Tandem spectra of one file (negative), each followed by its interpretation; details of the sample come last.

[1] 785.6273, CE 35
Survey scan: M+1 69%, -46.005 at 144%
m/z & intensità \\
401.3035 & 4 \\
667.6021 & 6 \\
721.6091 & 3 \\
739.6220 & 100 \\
Composition C49H85O7-; not identified further. RT = 535 s.
Assigned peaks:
- 739.6220: C48H83O5- (CH2O2 lost)

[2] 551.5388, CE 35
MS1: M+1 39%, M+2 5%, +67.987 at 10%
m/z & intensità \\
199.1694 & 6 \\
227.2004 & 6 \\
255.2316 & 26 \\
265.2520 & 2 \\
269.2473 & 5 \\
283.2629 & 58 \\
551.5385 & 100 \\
C36H71O3-; most likely C36H72O3 as [M-H]-. No structure assigned. Likely class: Fatty Acyls. RT = 544 s.
Assigned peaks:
- 551.5385: C36H71O3- precursor
- 283.2629: C18H35O2-
- 269.2473: C17H33O2-
- 255.2316: C16H31O2-
- 227.2004: C14H27O2-
- 199.1694: C12H23O2-

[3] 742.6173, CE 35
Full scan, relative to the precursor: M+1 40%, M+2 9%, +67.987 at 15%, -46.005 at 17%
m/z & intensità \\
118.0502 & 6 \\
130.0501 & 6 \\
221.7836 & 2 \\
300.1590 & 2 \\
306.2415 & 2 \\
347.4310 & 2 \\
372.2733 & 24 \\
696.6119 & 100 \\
Composition C43H84NO8-; not identified further. Likely class: Sphingolipids. RT = 545 s.
Assigned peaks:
- 696.6119: C42H82NO6- (CH2O2 lost)
- 372.2733: C20H38NO5-
- 130.0501: C5H8NO3-
- 118.0502: C4H8NO3-

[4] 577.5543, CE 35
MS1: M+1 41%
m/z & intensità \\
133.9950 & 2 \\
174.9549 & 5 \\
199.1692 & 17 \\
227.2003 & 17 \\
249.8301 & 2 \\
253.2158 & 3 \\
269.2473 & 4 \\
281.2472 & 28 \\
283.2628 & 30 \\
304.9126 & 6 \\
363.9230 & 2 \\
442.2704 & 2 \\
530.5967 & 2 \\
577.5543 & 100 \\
Formula C38H74O3 ([M-H]-), rings plus double bonds: 2. No structure assigned. RT = 547 s.
Assigned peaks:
- 577.5543: C38H73O3- precursor
- 283.2628: C18H35O2-
- 281.2472: C18H33O2-
- 269.2473: C17H33O2-
- 253.2158: C16H29O2-
- 227.2003: C14H27O2-
- 199.1692: C12H23O2-

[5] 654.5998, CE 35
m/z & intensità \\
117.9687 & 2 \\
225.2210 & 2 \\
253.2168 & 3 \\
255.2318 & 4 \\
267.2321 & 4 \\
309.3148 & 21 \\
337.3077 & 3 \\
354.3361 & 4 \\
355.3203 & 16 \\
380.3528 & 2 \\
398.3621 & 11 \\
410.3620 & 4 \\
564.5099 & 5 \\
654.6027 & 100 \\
C40H80NO5-; most likely C40H81NO5 as [M-H]-. No structure assigned. Likely class: Sphingolipids. RT = 556 s.
Assigned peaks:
- 654.6027: C40H80NO5- precursor
- 410.3620: C25H48NO3-
- 398.3621: C24H48NO3-
- 355.3203: C22H43O3-
- 354.3361: C22H44NO2-
- 309.3148: C21H41O-
- 267.2321: C17H31O2-
- 255.2318: C16H31O2-
- 253.2168: C16H29O2-
- 225.2210: C15H29O-

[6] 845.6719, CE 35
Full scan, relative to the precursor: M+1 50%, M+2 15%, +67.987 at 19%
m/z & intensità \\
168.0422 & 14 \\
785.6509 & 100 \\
Lipid SM 41:1;O2 (C46H93N2O6P, [M+HCOO]-); chains and positions are not fixed. RT = 561 s.
Assigned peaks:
- 785.6509: C45H90N2O6P- (C2H4O2 lost)
- 168.0422: C4H11NO4P-

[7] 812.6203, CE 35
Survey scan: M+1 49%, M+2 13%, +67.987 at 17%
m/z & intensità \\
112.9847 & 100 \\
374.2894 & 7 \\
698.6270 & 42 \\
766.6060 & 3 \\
Composition C44H87NNaO10-; not identified further. This ion alone may not settle the call. RT = 563 s.
Assigned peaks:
- 698.6270: C42H84NO6-
- 374.2894: C20H40NO5-
- 112.9847: C2H2NaO4-

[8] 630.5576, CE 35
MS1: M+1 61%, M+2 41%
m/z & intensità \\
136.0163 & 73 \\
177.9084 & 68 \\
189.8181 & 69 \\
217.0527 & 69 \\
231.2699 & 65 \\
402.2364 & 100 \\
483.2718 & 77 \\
Unassigned. RT = 575 s

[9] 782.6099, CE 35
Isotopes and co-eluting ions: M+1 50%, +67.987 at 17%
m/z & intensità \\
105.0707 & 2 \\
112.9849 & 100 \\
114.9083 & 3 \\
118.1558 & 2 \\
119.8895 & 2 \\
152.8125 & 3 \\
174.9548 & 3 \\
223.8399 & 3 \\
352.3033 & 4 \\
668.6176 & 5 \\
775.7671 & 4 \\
Composition C43H85NNaO9-; not identified further. This ion alone may not settle the call. RT = 577 s.
Assigned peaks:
- 668.6176: C41H82NO5-
- 112.9849: C2H2NaO4-

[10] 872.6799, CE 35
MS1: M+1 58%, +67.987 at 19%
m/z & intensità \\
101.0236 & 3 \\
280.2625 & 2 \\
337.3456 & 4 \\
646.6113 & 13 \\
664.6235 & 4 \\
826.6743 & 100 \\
Composition C49H94NO11-; not identified further. RT = 580 s.
Assigned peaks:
- 826.6743: C48H92NO9- (CH2O2 lost)
- 646.6113: C42H80NO3-

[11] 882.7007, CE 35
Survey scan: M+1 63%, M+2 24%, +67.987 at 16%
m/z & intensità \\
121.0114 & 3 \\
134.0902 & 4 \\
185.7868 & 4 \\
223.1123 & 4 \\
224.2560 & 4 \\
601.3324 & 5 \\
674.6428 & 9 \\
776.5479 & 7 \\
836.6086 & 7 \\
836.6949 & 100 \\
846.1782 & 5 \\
Composition C51H96NO10-; not identified further. RT = 585 s.
Assigned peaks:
- 836.6949: C50H94NO8- (CH2O2 lost)
- 674.6428: C44H84NO3-
- 223.1123: C16H15O-

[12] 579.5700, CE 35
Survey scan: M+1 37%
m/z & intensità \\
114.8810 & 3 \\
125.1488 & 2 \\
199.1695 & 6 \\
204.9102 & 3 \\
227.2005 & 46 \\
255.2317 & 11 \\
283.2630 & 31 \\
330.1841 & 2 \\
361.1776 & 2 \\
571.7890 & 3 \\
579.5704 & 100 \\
C38H75O3-; most likely C38H76O3 as [M-H]-. No structure assigned. Likely class: Fatty Acyls. RT = 585 s.
Structure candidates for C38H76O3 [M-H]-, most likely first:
- 20-hydroxyicosyl octadecanoate, CCCCCCCCCCCCCCCCCC(=O)OCCCCCCCCCCCCCCCCCCCCO (0.04)
- 12-hydroxyoctadecyl icosanoate, CCCCCCCCCCCCCCCCCCCC(=O)OCCCCCCCCCCCC(O)CCCCCC (0.04)
- CCCCCCCCCCCC(=O)OCCCCCCCCCCCCCCCCCC(O)CCCCCCCC (in silico) (0.04)
- CCCCCCCCCCCCCC(=O)OCCCCCCCCCCCCCCCCCCCCCCCCO (in silico) (0.04)
- none of these (0.84)
Assigned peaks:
- 579.5704: C38H75O3- precursor
- 283.2630: C18H35O2-
- 255.2317: C16H31O2-
- 227.2005: C14H27O2-
- 199.1695: C12H23O2-

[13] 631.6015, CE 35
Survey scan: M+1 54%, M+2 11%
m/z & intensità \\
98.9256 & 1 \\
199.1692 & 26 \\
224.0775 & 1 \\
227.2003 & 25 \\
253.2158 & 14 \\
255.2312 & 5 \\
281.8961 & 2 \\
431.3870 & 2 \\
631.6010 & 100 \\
Formula only (level 4): ion C42H79O3-; adduct uncertain. RT = 587 s.
Assigned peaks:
- 631.6010: C42H79O3- precursor
- 431.3870: C29H51O2-
- 255.2312: C16H31O2-
- 253.2158: C16H29O2-
- 227.2003: C14H27O2-
- 199.1692: C12H23O2-

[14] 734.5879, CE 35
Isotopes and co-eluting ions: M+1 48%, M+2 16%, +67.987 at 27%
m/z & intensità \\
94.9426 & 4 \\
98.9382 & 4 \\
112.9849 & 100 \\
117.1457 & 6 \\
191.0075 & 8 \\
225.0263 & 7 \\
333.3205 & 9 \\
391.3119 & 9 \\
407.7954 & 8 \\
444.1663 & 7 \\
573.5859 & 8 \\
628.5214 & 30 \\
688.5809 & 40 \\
Composition C42H81NNaO7-; not identified further. This ion alone may not settle the call. RT = 593 s.
Assigned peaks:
- 688.5809: C41H79NNaO5- (CH2O2 lost)
- 112.9849: C2H2NaO4-

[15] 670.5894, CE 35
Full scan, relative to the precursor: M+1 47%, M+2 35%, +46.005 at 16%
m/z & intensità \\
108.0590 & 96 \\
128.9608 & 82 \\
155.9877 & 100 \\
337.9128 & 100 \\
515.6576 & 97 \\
Unassigned. RT = 603 s

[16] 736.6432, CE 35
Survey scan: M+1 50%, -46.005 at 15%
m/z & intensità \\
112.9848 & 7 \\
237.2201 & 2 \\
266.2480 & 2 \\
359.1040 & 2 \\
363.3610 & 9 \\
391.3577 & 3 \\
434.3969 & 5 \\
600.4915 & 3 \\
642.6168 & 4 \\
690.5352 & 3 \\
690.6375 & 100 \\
Composition C45H86NO6-; not identified further. Likely class: Fatty Acyls. RT = 607 s.
Assigned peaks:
- 690.6375: C44H84NO4- (CH2O2 lost)
- 642.6168: C43H80NO2- (C2H6O4 lost)
- 434.3969: C28H52NO2-
- 363.3610: C25H47O-

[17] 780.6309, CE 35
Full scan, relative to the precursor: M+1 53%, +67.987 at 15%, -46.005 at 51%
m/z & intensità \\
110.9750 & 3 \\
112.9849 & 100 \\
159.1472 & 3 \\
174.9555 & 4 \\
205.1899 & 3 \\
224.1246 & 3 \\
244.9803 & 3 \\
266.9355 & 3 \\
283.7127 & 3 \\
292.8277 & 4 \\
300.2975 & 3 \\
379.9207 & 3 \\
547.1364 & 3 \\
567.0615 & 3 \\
Composition C44H87NNaO8-; not identified further. This ion alone may not settle the call. RT = 609 s.
Assigned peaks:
- 112.9849: C2H2NaO4-

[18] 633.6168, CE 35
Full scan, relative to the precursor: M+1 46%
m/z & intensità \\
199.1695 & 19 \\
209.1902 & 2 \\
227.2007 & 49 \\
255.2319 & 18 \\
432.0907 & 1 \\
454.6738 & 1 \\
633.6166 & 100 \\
Formula only (level 4): C42H82O3, [M-H]-. RT = 620 s.
Assigned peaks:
- 633.6166: C42H81O3- precursor
- 255.2319: C16H31O2-
- 227.2007: C14H27O2-
- 199.1695: C12H23O2-

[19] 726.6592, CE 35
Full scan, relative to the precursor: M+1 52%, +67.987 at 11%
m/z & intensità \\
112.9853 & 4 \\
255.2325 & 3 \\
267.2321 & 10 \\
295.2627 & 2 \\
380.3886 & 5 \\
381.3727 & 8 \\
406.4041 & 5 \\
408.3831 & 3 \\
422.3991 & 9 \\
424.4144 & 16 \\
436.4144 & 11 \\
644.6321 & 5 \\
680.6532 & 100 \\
Composition C44H88NO6-; not identified further. Likely class: Sphingolipids. RT = 623 s.
Assigned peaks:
- 680.6532: C43H86NO4- (CH2O2 lost)
- 644.6321: C43H82NO2- (CH6O4 lost)
- 436.4144: C28H54NO2-
- 424.4144: C27H54NO2-
- 422.3991: C27H52NO2-
- 406.4041: C27H52NO-
- 381.3727: C25H49O2-
- 380.3886: C25H50NO-
- 267.2321: C17H31O2-

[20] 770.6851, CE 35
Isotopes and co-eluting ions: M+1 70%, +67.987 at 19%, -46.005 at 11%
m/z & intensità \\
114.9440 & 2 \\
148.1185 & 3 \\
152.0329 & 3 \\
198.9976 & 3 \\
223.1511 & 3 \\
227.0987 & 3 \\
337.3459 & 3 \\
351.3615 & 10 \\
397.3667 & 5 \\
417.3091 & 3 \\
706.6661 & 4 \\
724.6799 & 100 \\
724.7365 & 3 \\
Composition C46H92NO7-; not identified further. Likely class: Sphingolipids. RT = 640 s.
Assigned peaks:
- 724.6799: C45H90NO5- (CH2O2 lost)
- 706.6661: C45H88NO4- (CH2O2 + H2O lost)
- 397.3667: C25H49O3-
- 351.3615: C24H47O-

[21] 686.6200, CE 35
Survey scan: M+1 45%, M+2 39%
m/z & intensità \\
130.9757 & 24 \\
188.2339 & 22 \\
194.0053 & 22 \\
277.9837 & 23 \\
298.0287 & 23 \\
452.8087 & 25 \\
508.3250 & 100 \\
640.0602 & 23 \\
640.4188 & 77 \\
Unassigned. RT = 646 s

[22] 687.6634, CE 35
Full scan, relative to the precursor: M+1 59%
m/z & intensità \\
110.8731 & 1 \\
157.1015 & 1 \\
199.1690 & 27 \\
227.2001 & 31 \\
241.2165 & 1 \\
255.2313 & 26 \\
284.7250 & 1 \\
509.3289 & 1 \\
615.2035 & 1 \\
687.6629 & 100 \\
Ion C46H87O3-; neutral C46H88O3, RDBE 3; structure open. RT = 652 s.
Assigned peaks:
- 687.6629: C46H87O3- precursor
- 255.2313: C16H31O2-
- 227.2001: C14H27O2-
- 199.1690: C12H23O2-
- 157.1015: C12H13-

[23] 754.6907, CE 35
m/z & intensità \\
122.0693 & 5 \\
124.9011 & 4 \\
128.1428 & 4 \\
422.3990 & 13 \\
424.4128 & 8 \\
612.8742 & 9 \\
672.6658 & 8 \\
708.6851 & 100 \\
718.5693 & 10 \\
Composition C46H92NO6-; not identified further. Likely class: Sphingolipids. RT = 653 s.
Assigned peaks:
- 708.6851: C45H90NO4- (CH2O2 lost)
- 424.4128: C27H54NO2-
- 422.3990: C27H52NO2-

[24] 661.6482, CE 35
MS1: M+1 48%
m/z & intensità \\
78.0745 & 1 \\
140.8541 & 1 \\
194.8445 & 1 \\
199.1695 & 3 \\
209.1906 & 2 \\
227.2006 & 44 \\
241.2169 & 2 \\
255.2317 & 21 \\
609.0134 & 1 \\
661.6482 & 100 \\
C44H85O3- fits the precursor and fragments; [M-H]- of C44H86O3. Structure not assigned. RT = 654 s.
Assigned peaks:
- 661.6482: C44H85O3- precursor
- 255.2317: C16H31O2-
- 227.2006: C14H27O2-
- 199.1695: C12H23O2-

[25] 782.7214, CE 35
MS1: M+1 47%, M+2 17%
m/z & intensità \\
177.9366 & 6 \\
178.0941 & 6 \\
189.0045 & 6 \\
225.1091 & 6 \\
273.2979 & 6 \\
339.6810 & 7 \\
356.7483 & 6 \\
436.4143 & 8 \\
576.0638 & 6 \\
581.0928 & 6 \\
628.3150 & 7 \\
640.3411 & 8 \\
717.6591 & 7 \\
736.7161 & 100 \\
Composition C48H96NO6-; not identified further. Likely class: Sphingolipids. RT = 684 s.
Assigned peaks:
- 736.7161: C47H94NO4- (CH2O2 lost)
- 436.4143: C28H54NO2-

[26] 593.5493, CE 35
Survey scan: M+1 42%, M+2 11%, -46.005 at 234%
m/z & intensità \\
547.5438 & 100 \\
Composition C38H73O4-; not identified further. RT = 691 s.
Assigned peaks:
- 547.5438: C37H71O2- (CH2O2 lost)

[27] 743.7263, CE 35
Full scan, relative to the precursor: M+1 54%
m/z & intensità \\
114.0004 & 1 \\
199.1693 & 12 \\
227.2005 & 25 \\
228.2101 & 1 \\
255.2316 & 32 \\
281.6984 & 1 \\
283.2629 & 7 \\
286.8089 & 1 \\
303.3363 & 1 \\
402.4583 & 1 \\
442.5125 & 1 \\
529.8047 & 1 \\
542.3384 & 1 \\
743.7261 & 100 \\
Level 4: C50H95O3-. RT = 712 s.
Assigned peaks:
- 743.7261: C50H95O3- precursor
- 283.2629: C18H35O2-
- 255.2316: C16H31O2-
- 227.2005: C14H27O2-
- 199.1693: C12H23O2-

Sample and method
Organism or sample type: Homo sapiens
Instrument: Obitrap ID-X Tribrid
Study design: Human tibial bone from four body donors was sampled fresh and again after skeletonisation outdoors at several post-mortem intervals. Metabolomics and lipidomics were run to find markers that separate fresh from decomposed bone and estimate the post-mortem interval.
This injection: clinical group: deceased body donor; time: 872 days post-mortem; decomposition stage: Skeletonised; method: HILIC, negative ESI, metabolomics; material: tibial bone
Project: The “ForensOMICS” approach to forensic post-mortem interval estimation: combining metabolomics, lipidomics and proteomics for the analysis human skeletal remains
